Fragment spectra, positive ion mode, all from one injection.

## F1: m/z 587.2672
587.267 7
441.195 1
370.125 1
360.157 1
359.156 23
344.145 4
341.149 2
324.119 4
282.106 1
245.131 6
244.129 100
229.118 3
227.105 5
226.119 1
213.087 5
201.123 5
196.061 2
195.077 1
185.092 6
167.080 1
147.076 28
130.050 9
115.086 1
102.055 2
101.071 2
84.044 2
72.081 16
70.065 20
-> Ion C24H39N6O11+, likely [M+H]+ of C24H38N6O11; structure open. Class: Polypeptides. Confidence 0.99. tR 3.8 min.
Peaks:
70.065 C4H8N+
72.081 C4H10N+
130.050 C5H8NO3+
147.076 C5H11N2O3+
185.092 C8H13N2O3+
201.123 C9H17N2O3+
213.087 C9H13N2O4+
227.105 C11H11N6+
244.129 C10H18N3O4+
587.267 C24H39N6O11+ precursor
Candidates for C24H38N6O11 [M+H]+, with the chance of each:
CC(C)C(N)C(=O)NC(CCC(=O)O)C(=O)NC(CC(=O)O)C(=O)N1CCCC1C(=O)NC(CCC(N)=O)C(=O)O (in silico) (0.13)
not listed (0.87)

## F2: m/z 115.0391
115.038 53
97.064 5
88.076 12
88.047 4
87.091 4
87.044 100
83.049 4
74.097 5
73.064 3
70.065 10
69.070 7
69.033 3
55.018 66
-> The ion is C5H7O3+. Confidence 1.00. tR 3.8 min.
Peaks:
55.018 C3H3O+ loss of C2H4O2
87.044 C4H7O2+ loss of CO
115.038 C5H7O3+ precursor
Candidates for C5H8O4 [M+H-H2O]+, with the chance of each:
Glutaric acid, O=C(O)CCCC(=O)O (0.18)
4-Methoxy-4-oxobutanoic acid, COC(=O)CCC(=O)O (0.05)
not listed (0.77)

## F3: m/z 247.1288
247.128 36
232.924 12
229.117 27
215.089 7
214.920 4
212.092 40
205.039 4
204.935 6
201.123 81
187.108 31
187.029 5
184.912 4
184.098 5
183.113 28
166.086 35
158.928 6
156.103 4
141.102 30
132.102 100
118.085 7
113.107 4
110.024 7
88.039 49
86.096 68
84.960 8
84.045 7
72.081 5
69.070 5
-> [M+H]+ of C10H18N2O5. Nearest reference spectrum aspartylleucine, CC(C)CC(NC(=O)C(N)CC(=O)O)C(=O)O; the fit is partial, so an isomer is as likely. Compound class: Organic acids and derivatives / Carboxylic acids and derivatives. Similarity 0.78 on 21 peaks. tR 3.9 min.
Peaks:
69.070 C5H9+
72.081 C4H10N+
84.045 C4H6NO+
86.096 C5H12N+
88.039 C3H6NO2+
110.024 C5H4NO2+
113.107 C6H13N2+
132.102 C6H14NO2+
141.102 C7H13N2O+
156.103 C8H14NO2+ loss of C2H5NO3
166.086 C9H12NO2+ loss of CH7NO3
183.113 C9H15N2O2+ loss of CH2O2 + H2O
187.108 C8H15N2O3+ loss of C2H4O2
201.123 C9H17N2O3+ loss of CH2O2
212.092 C10H14NO4+ loss of H2O + NH3
229.117 C10H17N2O4+ loss of H2O
247.128 C10H19N2O5+ precursor

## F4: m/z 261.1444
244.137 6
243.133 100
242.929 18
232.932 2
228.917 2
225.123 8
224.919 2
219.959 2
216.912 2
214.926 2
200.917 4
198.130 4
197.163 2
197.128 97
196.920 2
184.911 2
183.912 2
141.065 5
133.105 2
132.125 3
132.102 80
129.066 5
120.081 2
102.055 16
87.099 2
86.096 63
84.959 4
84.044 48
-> Ion C11H21N2O5+, likely [M+H]+ of C11H20N2O5; structure open. Class: Carboxylic acids and derivatives. Confidence 0.96. tR 4.0 min.
Peaks:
84.044 C4H6NO+
86.096 C5H12N+
102.055 C4H8NO2+
129.066 C5H9N2O2+
132.102 C6H14NO2+
141.065 C6H9N2O2+
197.128 C10H17N2O2+ loss of CH2O2 + H2O
225.123 C11H17N2O3+ loss of 2 H2O
243.133 C11H19N2O4+ loss of H2O
Candidates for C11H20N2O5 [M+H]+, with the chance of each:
glutamylisoleucine, CCC(C)C(NC(=O)C(N)CCC(=O)O)C(=O)O (0.43)
Glu-Leu, CC(C)CC(NC(=O)C(N)CCC(=O)O)C(=O)O (0.03)
gamma-Glu-Ile, CCC(C)C(NC(=O)CCC(N)C(=O)O)C(=O)O (0.03)
not listed (0.51)

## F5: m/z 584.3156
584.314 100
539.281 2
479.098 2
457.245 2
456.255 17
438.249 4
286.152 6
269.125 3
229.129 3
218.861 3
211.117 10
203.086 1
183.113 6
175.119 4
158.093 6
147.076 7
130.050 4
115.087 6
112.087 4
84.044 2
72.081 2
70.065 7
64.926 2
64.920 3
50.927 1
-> Ion C24H42N9O8+, likely [M+H]+ of C24H41N9O8; structure open. Class: Polypeptides. Confidence 0.97. tR 4.1 min.
Peaks:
70.065 C4H8N+
72.081 C4H10N+
84.044 C4H6NO+
112.087 C5H10N3+
115.087 C5H11N2O+
130.050 C5H8NO3+
147.076 C5H11N2O3+
158.093 C6H12N3O2+
175.119 C6H15N4O2+
183.113 C9H15N2O2+
203.086 C16H11+
211.117 C8H19O6+
229.129 C9H17N4O3+
269.125 C11H17N4O4+
286.152 C12H16N9+
456.255 C19H34N7O6+
584.314 C24H42N9O8+ precursor
Candidates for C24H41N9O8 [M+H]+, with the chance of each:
CC(NC(=O)C(NC(=O)C1CCC(=O)N1)C(C)C)C(=O)NC(CCCNC(=N)N)C(=O)NC(CCC(N)=O)C(=O)O (in silico) (0.15)
not listed (0.85)

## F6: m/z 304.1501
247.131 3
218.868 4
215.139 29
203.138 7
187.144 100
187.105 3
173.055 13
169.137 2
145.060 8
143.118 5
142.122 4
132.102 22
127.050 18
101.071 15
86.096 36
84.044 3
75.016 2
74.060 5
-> Ion C12H22N3O6+, likely [M+H]+ of C12H21N3O6; structure open. Confidence 1.00. tR 4.1 min.
Peaks:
74.060 C3H8NO+
86.096 C5H12N+
101.071 C4H9N2O+
127.050 C5H7N2O2+
132.102 C6H14NO2+
143.118 C7H15N2O+
145.060 C5H9N2O3+
173.055 C6H9N2O4+
187.144 C9H19N2O2+
215.139 C10H19N2O3+ loss of C2H3NO3
Candidates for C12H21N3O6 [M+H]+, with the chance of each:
Gly-Asp-Leu, CC(C)CC(NC(=O)C(CC(=O)O)NC(=O)CN)C(=O)O (0.07)
Gly-Asp-Ile, CCC(C)C(NC(=O)C(CC(=O)O)NC(=O)CN)C(=O)O (0.05)
not listed (0.88)

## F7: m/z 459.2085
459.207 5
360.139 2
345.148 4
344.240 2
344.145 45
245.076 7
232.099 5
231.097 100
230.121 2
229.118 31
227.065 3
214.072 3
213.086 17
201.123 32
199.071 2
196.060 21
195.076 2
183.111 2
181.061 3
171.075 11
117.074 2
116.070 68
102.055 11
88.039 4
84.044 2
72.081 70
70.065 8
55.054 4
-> Ion C19H31N4O9+, likely [M+H]+ of C19H30N4O9; structure open. Confidence 1.00. tR 4.1 min.
Peaks:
70.065 C4H8N+
72.081 C4H10N+
102.055 C4H8NO2+
116.070 C5H10NO2+
171.075 C7H11N2O3+
196.060 C9H10NO4+
201.123 C9H17N2O3+
213.086 C9H13N2O4+
229.118 C10H17N2O4+
231.097 C9H15N2O5+
245.076 C9H13N2O6+
344.145 C14H22N3O7+
459.207 C19H31N4O9+ precursor
Candidates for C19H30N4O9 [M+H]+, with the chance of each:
CC(C)C(N)C(=O)NC(CCC(=O)O)C(=O)NC(CC(=O)O)C(=O)N1CCCC1C(=O)O (in silico) (0.22)
not listed (0.78)

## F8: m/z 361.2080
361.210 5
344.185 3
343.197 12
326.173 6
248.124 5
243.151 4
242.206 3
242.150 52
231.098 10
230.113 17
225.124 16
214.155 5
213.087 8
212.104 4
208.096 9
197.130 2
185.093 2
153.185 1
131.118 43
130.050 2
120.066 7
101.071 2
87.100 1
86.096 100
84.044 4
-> Ion C15H29N4O6+, likely [M+H]+ of C15H28N4O6; structure open. Confidence 0.99. tR 4.1 min.
Peaks:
86.096 C5H12N+
120.066 C4H10NO3+
131.118 C6H15N2O+
213.087 C9H13N2O4+
214.155 C10H20N3O2+
225.124 C11H17N2O3+
230.113 C9H16N3O4+
231.098 C9H15N2O5+
242.150 C11H20N3O3+
248.124 C9H18N3O5+
343.197 C15H27N4O5+ loss of H2O
361.210 C15H29N4O6+ precursor
Candidates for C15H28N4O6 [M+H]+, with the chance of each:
Ile-Gln-Thr, CCC(C)C(N)C(=O)NC(CCC(N)=O)C(=O)NC(C(=O)O)C(C)O (0.24)
Leu-Gln-Thr, CC(C)CC(N)C(=O)NC(CCC(N)=O)C(=O)NC(C(=O)O)C(C)O (0.07)
not listed (0.69)

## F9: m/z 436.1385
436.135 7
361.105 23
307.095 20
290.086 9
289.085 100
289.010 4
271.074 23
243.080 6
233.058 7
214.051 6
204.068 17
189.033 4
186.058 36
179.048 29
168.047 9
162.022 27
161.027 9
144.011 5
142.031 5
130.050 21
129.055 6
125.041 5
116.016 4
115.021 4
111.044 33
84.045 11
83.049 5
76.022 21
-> Ion C16H26N3O9S+, likely [M+H]+ of C16H25N3O9S; structure open. Class: Carboxylic acids and derivatives. Confidence 0.97. tR 4.2 min.
Peaks:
76.022 C2H6NS+
83.049 C5H7O+
84.045 C4H6NO+
111.044 C6H7O2+
115.021 C5H7OS+
116.016 C4H6NOS+
125.041 C7H9S+
129.055 C6H9O3+
130.050 C5H8NO3+
142.031 C6H8NOS+
144.011 C5H6NO2S+
161.027 C6H9O3S+
162.022 C5H8NO3S+
168.047 C8H10NOS+
186.058 C8H12NO2S+
204.068 C8H14NO3S+
243.080 C10H15N2O3S+
271.074 C11H15N2O4S+
289.085 C11H17N2O5S+
307.095 C11H19N2O6S+
361.105 C14H21N2O7S+ loss of C2H5NO2
436.135 C16H26N3O9S+ precursor

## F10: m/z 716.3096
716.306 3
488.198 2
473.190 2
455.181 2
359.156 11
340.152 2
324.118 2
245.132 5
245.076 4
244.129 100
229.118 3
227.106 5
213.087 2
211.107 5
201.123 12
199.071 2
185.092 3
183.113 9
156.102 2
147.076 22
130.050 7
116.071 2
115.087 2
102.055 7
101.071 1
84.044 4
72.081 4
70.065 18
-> The ion is C29H46N7O14+. Class: Polypeptides. Confidence 0.99. tR 4.2 min.
Peaks:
70.065 C4H8N+
102.055 C4H8NO2+
130.050 C5H8NO3+
147.076 C5H11N2O3+
183.113 C9H15N2O2+
201.123 C9H17N2O3+
211.107 C10H15N2O3+
227.106 C15H15O2+
244.129 C10H18N3O4+
716.306 C29H46N7O14+ precursor

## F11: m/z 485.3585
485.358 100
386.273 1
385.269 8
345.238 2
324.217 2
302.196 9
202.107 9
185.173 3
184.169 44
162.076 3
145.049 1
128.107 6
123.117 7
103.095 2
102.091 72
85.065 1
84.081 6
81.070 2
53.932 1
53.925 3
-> Ion C26H49N2O6+, likely [M+H]+ of C26H48N2O6; structure open. Class: Piperidines. Confidence 0.97. tR 4.2 min.
Peaks:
84.081 C5H10N+
102.091 C5H12NO+
123.117 C9H15+
128.107 C7H14NO+
184.169 C11H22NO+
202.107 C9H16NO4+
302.196 C15H28NO5+
385.269 C20H37N2O5+
485.358 C26H49N2O6+ precursor
Candidates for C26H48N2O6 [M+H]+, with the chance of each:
CC1(C)CC(OC(=O)CCC(=O)OC2CC(C)(C)N(CCO)C(C)(C)C2)CC(C)(C)N1CCO (0.49)
CCON1C(C)(C)CC(OC(=O)CCC(=O)OC2CC(C)(C)N(OCC)C(C)(C)C2)CC1(C)C (0.05)
not listed (0.46)

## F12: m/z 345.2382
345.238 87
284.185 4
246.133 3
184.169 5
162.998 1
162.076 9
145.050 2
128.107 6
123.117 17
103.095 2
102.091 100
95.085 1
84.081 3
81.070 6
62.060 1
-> Ion C17H33N2O5+, likely [M+H]+ of C17H32N2O5; structure open. Confidence 0.78. tR 4.2 min.
Peaks:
81.070 C6H9+
102.091 C5H12NO+
123.117 C9H15+
128.107 C7H14NO+
162.076 C6H12NO4+
184.169 C11H22NO+
345.238 C17H33N2O5+ precursor
Candidates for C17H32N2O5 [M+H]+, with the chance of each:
CC1(C)CC(OC(=O)CCC(=O)OCCN)CC(C)(C)N1CCO (in silico) (0.15)
not listed (0.85)

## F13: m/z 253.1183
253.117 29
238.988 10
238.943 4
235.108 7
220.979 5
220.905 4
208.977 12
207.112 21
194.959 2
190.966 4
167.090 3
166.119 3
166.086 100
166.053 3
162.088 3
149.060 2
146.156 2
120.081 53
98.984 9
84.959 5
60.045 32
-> Ser-phe, NC(CO)C(=O)NC(Cc1ccccc1)C(=O)O or a close isomer (C12H16N2O4, [M+H]+). Class: Carboxylic acids and derivatives. Confidence 0.91. tR 4.3 min.
Peaks:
60.045 C2H6NO+
120.081 C8H10N+
166.086 C9H12NO2+ loss of C3H5NO2
207.112 C11H15N2O2+ loss of CH2O2
235.108 C12H15N2O3+ loss of H2O
253.117 C12H17N2O4+ precursor
Candidates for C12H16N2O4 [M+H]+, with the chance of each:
Ser-phe, NC(CO)C(=O)NC(Cc1ccccc1)C(=O)O (0.91)
not listed (0.09)

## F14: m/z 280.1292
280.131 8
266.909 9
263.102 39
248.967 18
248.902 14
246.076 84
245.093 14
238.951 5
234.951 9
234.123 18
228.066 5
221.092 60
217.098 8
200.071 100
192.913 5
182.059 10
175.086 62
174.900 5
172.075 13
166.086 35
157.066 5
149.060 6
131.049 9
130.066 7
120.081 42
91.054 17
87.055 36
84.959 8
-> asparaginyl-phenylalanine, C13H17N3O4, [M+H]+, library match (level 2). SMILES NC(=O)CC(N)C(=O)NC(Cc1ccccc1)C(=O)O. Belongs to Organic acids and derivatives / Carboxylic acids and derivatives. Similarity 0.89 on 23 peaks. tR 4.3 min.
Peaks:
87.055 C3H7N2O+
91.054 C7H7+ benzyl/tropylium
120.081 C8H10N+ phenylalanine immonium
130.066 C9H8N+
131.049 C9H7O+
149.060 C9H9O2+ (piece *C(Cc1ccccc1)C(=O)O)
157.066 C11H9O+
166.086 C9H12NO2+ (piece *NC(Cc1ccccc1)C(=O)O)
172.075 C11H10NO+
175.086 C10H11N2O+
182.059 C12H8NO+ loss of CH10N2O3
200.071 C12H10NO2+ loss of CH8N2O2
217.098 C12H13N2O2+ loss of CH5NO2
221.092 C11H13N2O3+ (piece *C(N)C(=O)NC(Cc1ccccc1)C(=O)O)
234.123 C12H16N3O2+ loss of CH2O2
263.102 C13H15N2O4+ loss of NH3
280.131 C13H18N3O4+ precursor

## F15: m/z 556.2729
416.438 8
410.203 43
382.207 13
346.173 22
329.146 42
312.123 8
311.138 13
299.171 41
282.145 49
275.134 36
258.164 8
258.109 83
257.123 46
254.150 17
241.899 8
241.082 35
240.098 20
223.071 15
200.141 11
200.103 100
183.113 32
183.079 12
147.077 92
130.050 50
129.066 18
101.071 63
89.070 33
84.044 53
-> Ion C23H38N7O9+, likely [M+H]+ of C23H37N7O9; structure open. Class: Polypeptides. Confidence 1.00. tR 4.4 min.
Peaks:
84.044 C4H6NO+
89.070 C3H9N2O+
101.071 C4H9N2O+
129.066 C5H9N2O2+
130.050 C5H8NO3+
147.077 C5H11N2O3+
183.079 C11H9N3+•
183.113 C9H15N2O2+
200.103 C8H14N3O3+
223.071 C10H11N2O4+
254.150 C12H20N3O3+
257.123 C9H21O8+
275.134 C8H17N7O4+•
299.171 C13H23N4O4+
329.146 C13H21N4O6+
346.173 C13H24N5O6+
410.203 C18H28N5O6+
Candidates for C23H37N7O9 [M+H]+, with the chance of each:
CC(NC(=O)C(NC(=O)C1CCC(=O)N1)C(C)C)C(=O)NC(CCC(N)=O)C(=O)NC(CCC(N)=O)C(=O)O (in silico) (0.18)
not listed (0.82)

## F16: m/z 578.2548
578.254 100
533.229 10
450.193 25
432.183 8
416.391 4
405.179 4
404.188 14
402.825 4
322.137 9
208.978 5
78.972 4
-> Ion C23H37N7NaO9+, likely [M+Na]+ of C23H37N7O9; structure open. Class: Polypeptides. Another ion of the same compound would help confirm this. Confidence 0.93. tR 4.4 min.
Peaks:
322.137 C13H21N3NaO5+
432.183 C15H26N7O8+
578.254 C23H37N7NaO9+ precursor

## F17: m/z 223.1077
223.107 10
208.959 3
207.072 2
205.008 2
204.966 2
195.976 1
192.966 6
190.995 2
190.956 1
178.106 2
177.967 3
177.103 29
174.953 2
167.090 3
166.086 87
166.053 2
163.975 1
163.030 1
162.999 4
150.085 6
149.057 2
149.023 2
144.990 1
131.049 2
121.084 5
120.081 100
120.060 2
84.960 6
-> [M+H]+ of Glycyl-L-phenylalanine (C11H14N2O3); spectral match. NCC(=O)NC(Cc1ccccc1)C(=O)O. Class: Organic acids and derivatives > Carboxylic acids and derivatives. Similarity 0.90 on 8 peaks. tR 4.5 min.
Peaks:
120.081 C8H10N+ phenylalanine immonium
131.049 C9H7O+ loss of C2H8N2O2
166.086 C9H12NO2+ (piece *NC(Cc1ccccc1)C(=O)O)
177.103 C10H13N2O+ loss of CH2O2
223.107 C11H15N2O3+ precursor

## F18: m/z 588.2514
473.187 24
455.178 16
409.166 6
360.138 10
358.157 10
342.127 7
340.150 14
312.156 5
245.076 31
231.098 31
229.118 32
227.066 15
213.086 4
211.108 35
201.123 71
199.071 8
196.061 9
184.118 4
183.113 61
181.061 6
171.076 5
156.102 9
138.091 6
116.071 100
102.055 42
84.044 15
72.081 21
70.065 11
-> Ion C24H38N5O12+, likely [M+H]+ of C24H37N5O12; structure open. Class: Polypeptides. Confidence 1.00. tR 4.5 min.
Peaks:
70.065 C4H8N+
72.081 C4H10N+
84.044 C4H6NO+
102.055 C4H8NO2+
116.071 C5H10NO2+
138.091 C8H12NO+
156.102 C8H14NO2+
171.076 C7H11N2O3+
181.061 C8H9N2O3+
183.113 C9H15N2O2+
199.071 C8H11N2O4+
201.123 C9H17N2O3+
211.108 C10H15N2O3+
227.066 C9H11N2O5+
229.118 C10H17N2O4+
231.098 C9H15N2O5+
245.076 C9H13N2O6+
312.156 C14H22N3O5+
340.150 C15H22N3O6+
358.157 C10H24N5O9+
473.187 C19H29N4O10+
Candidates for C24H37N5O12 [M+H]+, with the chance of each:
CC(C)C(NC(=O)C(N)CCC(=O)O)C(=O)NC(CCC(=O)O)C(=O)NC(CC(=O)O)C(=O)N1CCCC1C(=O)O (in silico) (0.21)
not listed (0.79)

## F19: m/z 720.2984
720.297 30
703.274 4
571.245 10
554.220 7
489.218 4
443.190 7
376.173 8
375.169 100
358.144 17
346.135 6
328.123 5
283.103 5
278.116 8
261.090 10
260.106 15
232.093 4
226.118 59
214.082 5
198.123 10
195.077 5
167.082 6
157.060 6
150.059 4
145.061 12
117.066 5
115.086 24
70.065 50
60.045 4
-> Ion C27H46N9O12S+, likely [M+H]+ of C27H45N9O12S; structure open. Class: Polypeptides. Confidence 0.94. tR 4.5 min.
Peaks:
60.045 C2H6NO+
70.065 C4H8N+
115.086 C5H11N2O+
117.066 C4H9N2O2+
145.061 C5H9N2O3+
157.060 C6H9N2O3+
198.123 C9H16N3O2+
283.103 C11H15N4O5+
346.135 C12H20N5O7+
720.297 C27H46N9O12S+ precursor

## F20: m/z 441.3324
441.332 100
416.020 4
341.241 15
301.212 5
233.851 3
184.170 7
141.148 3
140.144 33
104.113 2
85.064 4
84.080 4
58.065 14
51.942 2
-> Ion C24H45N2O5+, likely [M+H]+ of C24H44N2O5; structure open. Confidence 0.97. tR 4.5 min.
Peaks:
58.065 C3H8N+
84.080 C5H10N+
85.064 C5H9O+
140.144 C9H18N+
184.170 C11H22NO+
301.212 C15H29N2O4+
441.332 C24H45N2O5+ precursor

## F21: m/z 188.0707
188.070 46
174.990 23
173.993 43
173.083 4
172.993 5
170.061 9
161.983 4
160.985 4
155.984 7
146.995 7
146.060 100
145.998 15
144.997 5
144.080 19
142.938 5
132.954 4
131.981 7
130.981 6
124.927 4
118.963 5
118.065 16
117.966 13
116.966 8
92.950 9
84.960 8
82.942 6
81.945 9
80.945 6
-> The ion is C11H10NO2+. Confidence 1.00. tR 4.5 min.
Peaks:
118.065 C8H8N+ loss of C3H2O2
144.080 C10H10N+ loss of CO2
146.060 C9H8NO+ loss of C2H2O
188.070 C11H10NO2+ precursor

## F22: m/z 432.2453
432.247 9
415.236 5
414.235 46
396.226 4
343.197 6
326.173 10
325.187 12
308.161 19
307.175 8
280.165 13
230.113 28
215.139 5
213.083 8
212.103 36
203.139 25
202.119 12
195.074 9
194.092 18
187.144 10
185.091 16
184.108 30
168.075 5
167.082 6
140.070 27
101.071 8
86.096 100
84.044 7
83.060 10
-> Ion C18H34N5O7+, likely [M+H]+ of C18H33N5O7; structure open. Confidence 0.99. tR 4.6 min.
Peaks:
83.060 C4H7N2+
84.044 C4H6NO+
86.096 C5H12N+
101.071 C4H9N2O+
140.070 C7H10NO2+
184.108 C8H14N3O2+
185.091 C6H11N5O2+•
187.144 C9H19N2O2+
194.092 C9H12N3O2+
202.119 C8H16N3O3+
203.139 C9H19N2O3+
212.103 C9H14N3O3+
213.083 C4H13N4O6+
215.139 C10H19N2O3+
230.113 C9H16N3O4+
280.165 C14H22N3O3+
307.175 C14H27O7+
308.161 C15H22N3O4+
325.187 C15H25N4O4+
343.197 C15H27N4O5+ loss of C3H7NO2
414.235 C18H32N5O6+ loss of H2O
432.247 C18H34N5O7+ precursor
Candidates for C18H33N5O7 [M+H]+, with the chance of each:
CC(C)CC(NC(=O)C(NC(=O)C(N)CCC(N)=O)C(C)O)C(=O)NC(C)C(=O)O (in silico) (0.13)
not listed (0.87)

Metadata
Organism: Mus musculus
Acquired on: Q Exactive HF
Study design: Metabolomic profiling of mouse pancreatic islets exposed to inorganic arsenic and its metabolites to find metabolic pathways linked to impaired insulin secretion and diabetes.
Sample: material: pancreatic islets
Title: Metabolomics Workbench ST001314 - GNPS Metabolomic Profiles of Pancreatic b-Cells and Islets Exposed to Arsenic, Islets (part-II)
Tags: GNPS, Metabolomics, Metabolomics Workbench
